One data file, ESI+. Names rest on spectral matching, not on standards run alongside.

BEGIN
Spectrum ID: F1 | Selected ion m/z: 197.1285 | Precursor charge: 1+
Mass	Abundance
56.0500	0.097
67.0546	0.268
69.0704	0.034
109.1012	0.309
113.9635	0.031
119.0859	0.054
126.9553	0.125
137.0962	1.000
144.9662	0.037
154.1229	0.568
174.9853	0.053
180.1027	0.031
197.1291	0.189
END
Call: Composition C10H17N2O2+; not identified further. It comes off at 158 s.
Peaks: 56.0500 C3H6N+; 67.0546 C5H7+; 109.1012 C8H13+; 119.0859 C9H11+; 137.0962 C9H13O+; 154.1229 C9H16NO+; 197.1291 precursor

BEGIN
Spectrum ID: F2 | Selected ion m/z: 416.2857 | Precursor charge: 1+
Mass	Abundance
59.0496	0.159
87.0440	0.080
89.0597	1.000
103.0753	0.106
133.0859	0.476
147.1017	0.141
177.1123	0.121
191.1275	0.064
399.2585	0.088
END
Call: Ion C18H42NO9+, likely [M+NH4]+ of C18H38O9; structure open. Likely class: Organooxygen compounds. It comes off at 175 s.
Peaks: 59.0496 C3H7O+; 87.0440 C4H7O2+; 89.0597 C4H9O2+; 103.0753 C5H11O2+; 133.0859 C6H13O3+; 147.1017 C7H15O3+; 177.1123 C8H17O4+; 191.1275 C9H19O4+; 399.2585 C18H39O9+
Possible structures for C18H38O9 [M+NH4]+ (probability): 13% CC(O)COC(C)COCCOCCOCCOCCOCCOCCO (in silico); 5% COCCOCCOCCOCCOCCOCCOCCOCCCO; 5% COCCOCCOCCOCCOCCOCCOCCOCCOC; 3% CC(CO)OCC(C)OCCOCCOCCOCCOCCOCCO (in silico); 74% other

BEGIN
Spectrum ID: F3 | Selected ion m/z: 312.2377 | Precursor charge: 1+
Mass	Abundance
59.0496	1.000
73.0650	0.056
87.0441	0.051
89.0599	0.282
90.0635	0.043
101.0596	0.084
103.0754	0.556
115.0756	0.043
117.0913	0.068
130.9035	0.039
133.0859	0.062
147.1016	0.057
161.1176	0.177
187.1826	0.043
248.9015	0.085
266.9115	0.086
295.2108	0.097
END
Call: Ion C14H34NO6+, likely [M+NH4]+ of C14H30O6; structure open. Likely class: Organooxygen compounds. It comes off at 185 s.
Peaks: 59.0496 C3H7O+; 73.0650 C4H9O+; 87.0441 C4H7O2+; 89.0599 C4H9O2+; 101.0596 C5H9O2+; 103.0754 C5H11O2+; 115.0756 C6H11O2+; 117.0913 C6H13O2+; 133.0859 C6H13O3+; 147.1016 C7H15O3+; 161.1176 C8H17O3+; 295.2108 C14H31O6+
Possible structures for C14H30O6 [M+NH4]+ (probability): 20% COCCOCCCOCCCOCCOCCOC (in silico); 80% other

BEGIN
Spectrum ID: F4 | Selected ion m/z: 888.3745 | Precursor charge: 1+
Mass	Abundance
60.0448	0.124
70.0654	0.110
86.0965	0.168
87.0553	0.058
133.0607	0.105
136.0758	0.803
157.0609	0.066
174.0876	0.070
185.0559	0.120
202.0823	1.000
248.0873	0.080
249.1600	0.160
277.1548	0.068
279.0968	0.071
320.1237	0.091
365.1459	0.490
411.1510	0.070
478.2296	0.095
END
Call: Ion C39H54N9O15+, likely [M+H]+ of C39H53N9O15; structure open. Likely class: Peptidomimetics. It comes off at 153 s.
Peaks: 60.0448 C2H6NO+; 70.0654 C4H8N+; 86.0965 C5H12N+; 87.0553 C3H7N2O+; 133.0607 C4H9N2O3+; 136.0758 C8H10NO+; 157.0609 C6H9N2O3+; 174.0876 C6H12N3O3+; 185.0559 C7H9N2O4+; 202.0823 C7H12N3O4+; 248.0873 C8H14N3O6+; 249.1600 C14H21N2O2+; 277.1548 C15H21N2O3+; 279.0968 C13H15N2O5+; 320.1237 C15H18N3O5+

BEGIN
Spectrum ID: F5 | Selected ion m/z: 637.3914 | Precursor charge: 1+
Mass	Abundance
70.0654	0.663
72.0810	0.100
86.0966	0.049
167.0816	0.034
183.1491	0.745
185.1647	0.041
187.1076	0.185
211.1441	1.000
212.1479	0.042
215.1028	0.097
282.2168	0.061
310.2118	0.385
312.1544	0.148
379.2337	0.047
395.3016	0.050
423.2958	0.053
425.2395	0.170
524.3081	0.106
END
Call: Ion C31H53N6O8+, likely [M+H]+ of C31H52N6O8; structure open. It comes off at 193 s.
Peaks: 70.0654 C4H8N+; 72.0810 C4H10N+; 86.0966 C5H12N+; 183.1491 C10H19N2O+; 185.1647 C10H21N2O+; 187.1076 C8H15N2O3+; 211.1441 C11H19N2O2+; 215.1028 C9H15N2O4+; 282.2168 C15H28N3O2+; 310.2118 C16H28N3O3+; 425.2395 C20H33N4O6+; 524.3081 C25H42N5O7+

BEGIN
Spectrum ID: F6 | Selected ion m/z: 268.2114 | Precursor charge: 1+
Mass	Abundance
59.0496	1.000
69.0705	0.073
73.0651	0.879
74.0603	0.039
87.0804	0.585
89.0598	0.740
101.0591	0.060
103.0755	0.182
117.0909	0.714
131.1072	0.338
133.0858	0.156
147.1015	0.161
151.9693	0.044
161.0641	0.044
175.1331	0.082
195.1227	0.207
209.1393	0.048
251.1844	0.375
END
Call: Ion C12H30NO5+, likely [M+NH4]+ of C12H26O5; structure open. Likely class: Organooxygen compounds. It comes off at 182 s.
Peaks: 59.0496 C3H7O+; 69.0705 C5H9+; 73.0651 C4H9O+; 87.0804 C5H11O+; 89.0598 C4H9O2+; 101.0591 C5H9O2+; 103.0755 C5H11O2+; 117.0909 C6H13O2+; 131.1072 C7H15O2+; 133.0858 C6H13O3+; 147.1015 C7H15O3+; 175.1331 C9H19O3+; 195.1227 C8H19O5+; 209.1393 C9H21O5+; 251.1844 C12H27O5+
Possible structures for C12H26O5 [M+NH4]+ (probability): 30% 1-[2-[2-[2-(2-methoxyethoxy)ethoxy]ethoxy]ethoxy]propane, CCCOCCOCCOCCOCCOC; 70% other

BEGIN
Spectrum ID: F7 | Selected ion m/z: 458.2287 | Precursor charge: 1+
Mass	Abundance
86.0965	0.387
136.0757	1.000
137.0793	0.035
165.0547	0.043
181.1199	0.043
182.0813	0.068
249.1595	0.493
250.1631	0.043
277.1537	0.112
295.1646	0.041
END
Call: Ion C24H32N3O6+, likely [M+H]+ of C24H31N3O6; structure open. Likely class: Polypeptides. It comes off at 160 s.
Peaks: 86.0965 C5H12N+; 136.0757 C8H10NO+; 165.0547 C9H9O3+; 182.0813 C9H12NO3+; 249.1595 C14H21N2O2+; 277.1537 C15H21N2O3+; 295.1646 C15H23N2O4+
Possible structures for C24H31N3O6 [M+H]+ (probability): 45% Tyr-Leu-Tyr, CC(C)CC(NC(=O)C(N)Cc1ccc(O)cc1)C(=O)NC(Cc1ccc(O)cc1)C(=O)O; 55% other

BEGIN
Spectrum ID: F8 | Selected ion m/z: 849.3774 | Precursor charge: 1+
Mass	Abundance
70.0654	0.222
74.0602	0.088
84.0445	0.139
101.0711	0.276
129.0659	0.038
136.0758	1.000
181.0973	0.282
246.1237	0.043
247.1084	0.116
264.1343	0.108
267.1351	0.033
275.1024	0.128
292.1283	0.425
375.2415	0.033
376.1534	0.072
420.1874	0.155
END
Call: Composition C41H53N8O12+; not identified further. Likely class: Polypeptides. It comes off at 179 s.
Peaks: 70.0654 C4H8N+; 74.0602 C3H8NO+; 84.0445 C4H6NO+; 101.0711 C4H9N2O+; 136.0758 C8H10NO+; 181.0973 C9H13N2O2+; 246.1237 C13H16N3O2+; 247.1084 C13H15N2O3+; 264.1343 C13H18N3O3+; 275.1024 C14H15N2O4+; 292.1283 C14H18N3O4+

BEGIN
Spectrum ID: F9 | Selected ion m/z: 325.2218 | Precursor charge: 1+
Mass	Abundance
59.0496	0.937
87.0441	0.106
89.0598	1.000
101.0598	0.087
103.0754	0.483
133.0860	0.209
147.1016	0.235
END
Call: Ion C15H33O7+, likely [M+H]+ of C15H32O7; structure open. Likely class: Organooxygen compounds. It comes off at 174 s.
Peaks: 59.0496 C3H7O+; 87.0441 C4H7O2+; 89.0598 C4H9O2+; 101.0598 C5H9O2+; 103.0754 C5H11O2+; 133.0860 C6H13O3+; 147.1016 C7H15O3+
Possible structures for C15H32O7 [M+H]+ (probability): 6% OCCCOCCCOCCCOCCOCCOCCO (in silico); 5% CCOCCOCCOCCOCCOCCOCCOC; 3% COCCOCCCOCCOCCOCCOCCOC (in silico); 86% other

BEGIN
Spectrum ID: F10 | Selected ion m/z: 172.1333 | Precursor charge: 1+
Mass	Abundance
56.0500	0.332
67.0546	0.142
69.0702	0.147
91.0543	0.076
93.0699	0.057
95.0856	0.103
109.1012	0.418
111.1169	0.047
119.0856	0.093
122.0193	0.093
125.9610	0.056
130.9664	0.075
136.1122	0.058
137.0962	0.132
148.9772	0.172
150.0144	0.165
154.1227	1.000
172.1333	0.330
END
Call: Composition C9H18NO2+; not identified further. It comes off at 156 s.
Peaks: 56.0500 C3H6N+; 67.0546 C5H7+; 69.0702 C5H9+; 91.0543 C7H7+; 93.0699 C7H9+; 95.0856 C7H11+; 109.1012 C8H13+; 111.1169 C8H15+; 119.0856 C9H11+; 136.1122 C9H14N+; 137.0962 C9H13O+; 154.1227 C9H16NO+; 172.1333 precursor

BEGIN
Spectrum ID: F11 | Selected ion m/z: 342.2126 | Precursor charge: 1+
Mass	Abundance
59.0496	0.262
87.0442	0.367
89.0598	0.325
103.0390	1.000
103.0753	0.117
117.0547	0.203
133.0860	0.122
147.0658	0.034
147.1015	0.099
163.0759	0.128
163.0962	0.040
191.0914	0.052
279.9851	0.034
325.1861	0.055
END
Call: Ion C14H32NO8+, likely [M+NH4]+ of C14H28O8; structure open. It comes off at 159 s.
Peaks: 59.0496 C3H7O+; 87.0442 C4H7O2+; 89.0598 C4H9O2+; 103.0390 C4H7O3+; 103.0753 C5H11O2+; 117.0547 C5H9O3+; 133.0860 C6H13O3+; 147.1015 C7H15O3+; 163.0759 C10H11O2+; 325.1861 C14H29O8+
Possible structures for C14H28O8 [M+NH4]+ (probability): 19% COCCOCCOCCOCCOCCOCC(=O)OC; 4% formylmethyl hexaethylene glycol, O=CCOCCOCCOCCOCCOCCOCCO; 4% COC(=O)CCOCCOCCOCCOCCOCCO; 73% other

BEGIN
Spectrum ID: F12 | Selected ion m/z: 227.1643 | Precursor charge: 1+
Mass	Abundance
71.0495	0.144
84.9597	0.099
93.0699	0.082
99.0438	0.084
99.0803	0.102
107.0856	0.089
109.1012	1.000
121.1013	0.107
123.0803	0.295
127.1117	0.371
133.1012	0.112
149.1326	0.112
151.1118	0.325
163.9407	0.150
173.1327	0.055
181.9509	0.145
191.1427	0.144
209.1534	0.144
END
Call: Composition C13H23O3+; not identified further. It comes off at 177 s.
Peaks: 71.0495 C4H7O+; 93.0699 C7H9+; 99.0438 C5H7O2+; 99.0803 C6H11O+; 107.0856 C8H11+; 109.1012 C8H13+; 121.1013 C9H13+; 123.0803 C8H11O+; 127.1117 C8H15O+; 133.1012 C10H13+; 149.1326 C11H17+; 151.1118 C10H15O+; 173.1327 C13H17+; 191.1427 C13H19O+; 209.1534 C13H21O2+

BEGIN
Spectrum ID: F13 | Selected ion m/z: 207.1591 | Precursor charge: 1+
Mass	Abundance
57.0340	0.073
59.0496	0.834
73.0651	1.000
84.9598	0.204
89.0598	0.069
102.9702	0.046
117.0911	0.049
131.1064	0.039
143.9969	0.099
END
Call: Ion C10H23O4+, likely [M+H]+ of C10H22O4; structure open. Likely class: Organooxygen compounds. It comes off at 165 s.
Peaks: 57.0340 C3H5O+; 59.0496 C3H7O+; 73.0651 C4H9O+; 89.0598 C4H9O2+; 117.0911 C6H13O2+
Possible structures for C10H22O4 [M+H]+ (probability): 18% 3-[3-(3-methoxypropoxy)propoxy]propan-1-ol, COCCCOCCCOCCCO; 12% COCC(C)OCC(C)OCC(C)O; 70% other

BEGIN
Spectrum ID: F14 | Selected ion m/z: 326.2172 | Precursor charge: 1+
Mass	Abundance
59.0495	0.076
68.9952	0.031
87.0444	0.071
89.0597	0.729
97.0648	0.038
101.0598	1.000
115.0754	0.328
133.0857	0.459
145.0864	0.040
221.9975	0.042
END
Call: Ion C14H32NO7+, likely [M+NH4]+ of C14H28O7; structure open. It comes off at 151 s.
Peaks: 59.0495 C3H7O+; 87.0444 C4H7O2+; 89.0597 C4H9O2+; 101.0598 C5H9O2+; 115.0754 C6H11O2+; 133.0857 C6H13O3+
Possible structures for C14H28O7 [M+NH4]+ (probability): 16% C=COCCOCCOCCOCCOCCOCCO; 4% 21-Crown-7, C1COCCOCCOCCOCCOCCOCCO1; 80% other

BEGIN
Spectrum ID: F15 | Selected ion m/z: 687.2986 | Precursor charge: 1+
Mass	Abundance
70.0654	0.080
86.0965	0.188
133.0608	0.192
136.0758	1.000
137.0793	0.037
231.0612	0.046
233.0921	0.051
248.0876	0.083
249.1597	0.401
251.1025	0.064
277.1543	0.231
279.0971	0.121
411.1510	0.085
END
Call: Ion C32H43N6O11+, likely [M+H]+ of C32H42N6O11; structure open. It comes off at 143 s.
Peaks: 70.0654 C4H8N+; 86.0965 C5H12N+; 133.0608 C4H9N2O3+; 136.0758 C8H10NO+; 231.0612 C8H11N2O6+; 233.0921 C12H13N2O3+; 248.0876 C8H14N3O6+; 249.1597 C14H21N2O2+; 251.1025 C12H15N2O4+; 277.1543 C15H21N2O3+; 279.0971 C13H15N2O5+; 411.1510 C17H23N4O8+
Possible structures for C32H42N6O11 [M+H]+ (probability): 30% CC(C)CC(NC(=O)C(N)Cc1ccc(O)cc1)C(=O)NC(Cc1ccc(O)cc1)C(=O)NC(CC(=O)O)C(=O)NC(CC(N)=O)C(=O)O; 5% CCC(C)C(NC(=O)C(N)Cc1ccc(O)cc1)C(=O)NC(Cc1ccc(O)cc1)C(=O)NC(CC(=O)O)C(=O)NC(CC(N)=O)C(=O)O (in silico); 65% other

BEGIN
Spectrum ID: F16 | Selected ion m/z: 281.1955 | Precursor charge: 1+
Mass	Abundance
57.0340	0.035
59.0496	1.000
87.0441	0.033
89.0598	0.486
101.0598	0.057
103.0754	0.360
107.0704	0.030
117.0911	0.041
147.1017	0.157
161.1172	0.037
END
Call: Ion C13H29O6+, likely [M+H]+ of C13H28O6; structure open. Likely class: Organooxygen compounds. It comes off at 161 s.
Peaks: 59.0496 C3H7O+; 89.0598 C4H9O2+; 101.0598 C5H9O2+; 103.0754 C5H11O2+; 117.0911 C6H13O2+; 147.1017 C7H15O3+

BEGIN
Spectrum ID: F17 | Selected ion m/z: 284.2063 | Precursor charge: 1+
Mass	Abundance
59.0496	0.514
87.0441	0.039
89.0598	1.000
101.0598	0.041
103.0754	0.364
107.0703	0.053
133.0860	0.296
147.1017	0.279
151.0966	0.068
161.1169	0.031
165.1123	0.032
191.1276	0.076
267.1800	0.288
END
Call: Ion C12H30NO6+, likely [M+NH4]+ of C12H26O6; structure open. Likely class: Organooxygen compounds. It comes off at 141 s.
Peaks: 59.0496 C3H7O+; 89.0598 C4H9O2+; 101.0598 C5H9O2+; 103.0754 C5H11O2+; 107.0703 C4H11O3+; 133.0860 C6H13O3+; 147.1017 C7H15O3+; 151.0966 C6H15O4+; 191.1276 C9H19O4+; 267.1800 C12H27O6+
Possible structures for C12H26O6 [M+NH4]+ (probability): 5% CC(CO)OCC(C)OCCOCCOCCO (in silico); 5% CC(O)COC(C)COCCOCCOCCO (in silico); 3% COCCOCCOCCOCCOC(C)CO; 87% other

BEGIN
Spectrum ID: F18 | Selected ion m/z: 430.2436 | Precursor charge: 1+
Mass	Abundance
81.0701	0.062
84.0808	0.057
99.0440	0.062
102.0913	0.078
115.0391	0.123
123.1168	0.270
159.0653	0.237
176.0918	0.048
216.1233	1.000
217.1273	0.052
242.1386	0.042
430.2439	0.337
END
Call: Composition C21H36NO8+; not identified further. Likely class: Carboxylic acids and derivatives. It comes off at 184 s.
Peaks: 81.0701 C6H9+; 84.0808 C5H10N+; 99.0440 C5H7O2+; 102.0913 C5H12NO+; 115.0391 C5H7O3+; 123.1168 C9H15+; 159.0653 C7H11O4+; 176.0918 C7H14NO4+; 216.1233 C10H18NO4+; 242.1386 C12H20NO4+; 430.2439 precursor

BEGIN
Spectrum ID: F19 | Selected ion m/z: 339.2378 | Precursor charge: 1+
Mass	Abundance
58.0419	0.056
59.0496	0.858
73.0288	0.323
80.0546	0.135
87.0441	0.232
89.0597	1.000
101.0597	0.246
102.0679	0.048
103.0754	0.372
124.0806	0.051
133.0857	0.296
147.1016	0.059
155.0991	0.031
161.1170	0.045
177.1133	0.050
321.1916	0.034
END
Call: Ion C16H35O7+, likely [M+H]+ of C16H34O7; structure open. Likely class: Organooxygen compounds. It comes off at 190 s.
Peaks: 59.0496 C3H7O+; 73.0288 C3H5O2+; 87.0441 C4H7O2+; 89.0597 C4H9O2+; 101.0597 C5H9O2+; 103.0754 C5H11O2+; 133.0857 C6H13O3+; 147.1016 C7H15O3+; 161.1170 C8H17O3+

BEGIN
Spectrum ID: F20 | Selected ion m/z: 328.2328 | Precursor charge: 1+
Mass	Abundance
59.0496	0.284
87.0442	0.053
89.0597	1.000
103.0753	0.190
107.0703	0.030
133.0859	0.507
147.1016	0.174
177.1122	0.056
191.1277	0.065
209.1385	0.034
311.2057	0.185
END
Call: Ion C14H34NO7+, likely [M+NH4]+ of C14H30O7; structure open. Likely class: Organooxygen compounds. It comes off at 155 s.
Peaks: 59.0496 C3H7O+; 87.0442 C4H7O2+; 89.0597 C4H9O2+; 103.0753 C5H11O2+; 133.0859 C6H13O3+; 147.1016 C7H15O3+; 177.1122 C8H17O4+; 311.2057 C14H31O7+
Possible structures for C14H30O7 [M+NH4]+ (probability): 10% OCCCOCCOCCOCCOCCOCCCO; 5% OCCCOCCCOCCOCCOCCOCCO (in silico); 4% CC(O)COC(C)COCCOCCOCCOCCO (in silico); 81% other

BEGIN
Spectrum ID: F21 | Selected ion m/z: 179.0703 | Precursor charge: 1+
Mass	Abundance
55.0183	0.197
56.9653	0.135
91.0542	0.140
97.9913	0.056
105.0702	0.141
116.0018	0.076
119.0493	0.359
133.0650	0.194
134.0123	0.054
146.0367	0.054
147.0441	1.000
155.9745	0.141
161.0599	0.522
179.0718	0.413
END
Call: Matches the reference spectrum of Coniferyl aldehyde. Formula C10H10O3, ion [M+H]+, structure COc1cc(C=CC=O)ccc1O. Stereochemistry is not determined. Belongs to Benzenoids > Phenols. It comes off at 185 s.
Peaks: 55.0183 C3H3O+; 91.0542 C7H7+ benzyl/tropylium; 105.0702 C8H9+; 119.0493 C8H7O+; 133.0650 C9H9O+; 147.0441 C9H7O2+ coumaroyl acylium; 161.0599 C10H9O2+; 179.0718 precursor

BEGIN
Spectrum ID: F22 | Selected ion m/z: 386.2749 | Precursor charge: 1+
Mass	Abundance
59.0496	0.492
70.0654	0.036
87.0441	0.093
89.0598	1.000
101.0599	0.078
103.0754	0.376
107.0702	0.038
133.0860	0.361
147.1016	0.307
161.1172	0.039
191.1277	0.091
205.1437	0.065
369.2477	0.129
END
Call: Ion C17H40NO8+, likely [M+NH4]+ of C17H36O8; structure open. Likely class: Organooxygen compounds. It comes off at 181 s.
Peaks: 59.0496 C3H7O+; 87.0441 C4H7O2+; 89.0598 C4H9O2+; 101.0599 C5H9O2+; 103.0754 C5H11O2+; 133.0860 C6H13O3+; 147.1016 C7H15O3+; 191.1277 C9H19O4+; 205.1437 C10H21O4+; 369.2477 C17H37O8+

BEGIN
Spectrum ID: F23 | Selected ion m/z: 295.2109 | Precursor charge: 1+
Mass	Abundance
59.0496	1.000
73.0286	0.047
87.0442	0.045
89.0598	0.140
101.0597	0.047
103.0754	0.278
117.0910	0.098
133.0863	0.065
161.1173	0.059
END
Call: Ion C14H31O6+, likely [M+H]+ of C14H30O6; structure open. Likely class: Organooxygen compounds. It comes off at 181 s.
Peaks: 59.0496 C3H7O+; 73.0286 C3H5O2+; 87.0442 C4H7O2+; 89.0598 C4H9O2+; 101.0597 C5H9O2+; 103.0754 C5H11O2+; 117.0910 C6H13O2+; 133.0863 C6H13O3+; 161.1173 C8H17O3+
Possible structures for C14H30O6 [M+H]+ (probability): 8% COCCOCCCOCCCOCCOCCOC (in silico); 6% CC(O)COCC(C)OCCOC(C)COCC(C)O; 5% CC(O)COC(C)COCCOCC(C)OCC(C)O; 3% OCCCOCCCOCCCOCCOCCCO (in silico); 78% other

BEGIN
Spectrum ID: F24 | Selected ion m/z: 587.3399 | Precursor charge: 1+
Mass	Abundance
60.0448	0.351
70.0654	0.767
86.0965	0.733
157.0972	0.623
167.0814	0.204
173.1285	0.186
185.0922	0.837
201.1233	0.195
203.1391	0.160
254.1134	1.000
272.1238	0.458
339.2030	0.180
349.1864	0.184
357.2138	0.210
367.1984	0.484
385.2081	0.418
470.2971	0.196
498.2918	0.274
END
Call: Ion C26H47N6O9+, likely [M+H]+ of C26H46N6O9; structure open. Likely class: Polypeptides. It comes off at 165 s.
Peaks: 60.0448 C2H6NO+; 70.0654 C4H8N+; 86.0965 C5H12N+; 157.0972 C7H13N2O2+; 167.0814 C8H11N2O2+; 173.1285 C8H17N2O2+; 185.0922 C8H13N2O3+; 201.1233 C9H17N2O3+; 203.1391 C9H19N2O3+; 254.1134 C11H16N3O4+; 272.1238 C11H18N3O5+; 339.2030 C16H27N4O4+; 357.2138 C16H29N4O5+; 367.1984 C17H27N4O5+; 385.2081 C17H29N4O6+; 470.2971 C22H40N5O6+; 498.2918 C23H40N5O7+

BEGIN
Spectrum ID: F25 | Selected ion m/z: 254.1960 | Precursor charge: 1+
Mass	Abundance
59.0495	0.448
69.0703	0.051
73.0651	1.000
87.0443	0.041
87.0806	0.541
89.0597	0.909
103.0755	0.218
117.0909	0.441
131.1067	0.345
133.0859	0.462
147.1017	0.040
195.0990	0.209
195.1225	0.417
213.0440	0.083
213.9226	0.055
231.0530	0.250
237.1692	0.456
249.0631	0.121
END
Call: Ion C11H28NO5+, likely [M+NH4]+ of C11H24O5; structure open. Likely class: Organooxygen compounds. It comes off at 159 s.
Peaks: 59.0495 C3H7O+; 69.0703 C5H9+; 73.0651 C4H9O+; 87.0443 C4H7O2+; 87.0806 C5H11O+; 89.0597 C4H9O2+; 103.0755 C5H11O2+; 117.0909 C6H13O2+; 131.1067 C7H15O2+; 133.0859 C6H13O3+; 195.1225 C8H19O5+; 237.1692 C11H25O5+
Possible structures for C11H24O5 [M+NH4]+ (probability): 30% 1-[2-[2-(2-ethoxyethoxy)ethoxy]ethoxy]-2-methoxyethane, CCOCCOCCOCCOCCOC; 70% other

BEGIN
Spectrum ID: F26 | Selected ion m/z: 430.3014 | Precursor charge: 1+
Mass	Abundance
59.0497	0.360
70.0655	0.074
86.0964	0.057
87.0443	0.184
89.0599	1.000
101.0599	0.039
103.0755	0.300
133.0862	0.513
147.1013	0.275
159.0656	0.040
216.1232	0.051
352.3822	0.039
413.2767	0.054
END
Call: Ion C19H44NO9+, likely [M+NH4]+ of C19H40O9; structure open. Likely class: Organooxygen compounds. It comes off at 190 s.
Peaks: 59.0497 C3H7O+; 87.0443 C4H7O2+; 89.0599 C4H9O2+; 103.0755 C5H11O2+; 133.0862 C6H13O3+; 147.1013 C7H15O3+; 159.0656 C7H11O4+; 216.1232 C10H18NO4+

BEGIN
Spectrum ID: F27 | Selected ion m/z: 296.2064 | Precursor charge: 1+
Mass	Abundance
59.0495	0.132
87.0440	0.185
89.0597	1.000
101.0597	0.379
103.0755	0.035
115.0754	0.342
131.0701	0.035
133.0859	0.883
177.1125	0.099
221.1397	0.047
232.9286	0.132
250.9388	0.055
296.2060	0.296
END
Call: Composition C13H30NO6+; not identified further. It comes off at 159 s.
Peaks: 59.0495 C3H7O+; 87.0440 C4H7O2+; 89.0597 C4H9O2+; 101.0597 C5H9O2+; 115.0754 C6H11O2+; 133.0859 C6H13O3+; 177.1125 C8H17O4+; 296.2060 precursor

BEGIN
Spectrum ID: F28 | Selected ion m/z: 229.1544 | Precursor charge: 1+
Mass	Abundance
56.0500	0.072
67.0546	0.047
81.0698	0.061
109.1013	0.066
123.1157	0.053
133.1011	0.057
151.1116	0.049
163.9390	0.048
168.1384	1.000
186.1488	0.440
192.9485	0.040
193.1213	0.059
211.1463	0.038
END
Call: Ion C11H21N2O3+, likely [M+H]+ of C11H20N2O3; structure open. It comes off at 186 s.
Peaks: 56.0500 C3H6N+; 67.0546 C5H7+; 81.0698 C6H9+; 109.1013 C8H13+; 133.1011 C10H13+; 151.1116 C10H15O+; 168.1384 C10H18NO+; 186.1488 C10H20NO2+

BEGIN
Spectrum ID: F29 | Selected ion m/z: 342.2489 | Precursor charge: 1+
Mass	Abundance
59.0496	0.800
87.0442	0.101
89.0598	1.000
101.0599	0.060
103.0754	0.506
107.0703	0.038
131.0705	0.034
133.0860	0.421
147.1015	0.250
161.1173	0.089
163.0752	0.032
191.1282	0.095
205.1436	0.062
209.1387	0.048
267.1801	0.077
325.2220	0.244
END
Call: Ion C15H36NO7+, likely [M+NH4]+ of C15H32O7; structure open. Likely class: Organooxygen compounds. It comes off at 171 s.
Peaks: 59.0496 C3H7O+; 87.0442 C4H7O2+; 89.0598 C4H9O2+; 101.0599 C5H9O2+; 103.0754 C5H11O2+; 133.0860 C6H13O3+; 147.1015 C7H15O3+; 161.1173 C8H17O3+; 209.1387 C9H21O5+; 267.1801 C12H27O6+; 325.2220 C15H33O7+
Possible structures for C15H32O7 [M+NH4]+ (probability): 11% CCOCCOCCOCCOCCOCCOCCOC; 8% COCCOCCCOCCOCCOCCOCCOC (in silico); 3% OCCCOCCCOCCCOCCOCCOCCO (in silico); 78% other

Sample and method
Source: Homo sapiens
MS platform: Q Exactive
Sample: material: saliva; extract: 80% methanol; time: 16:00 h
Data set: SEED - Saliva Dataset
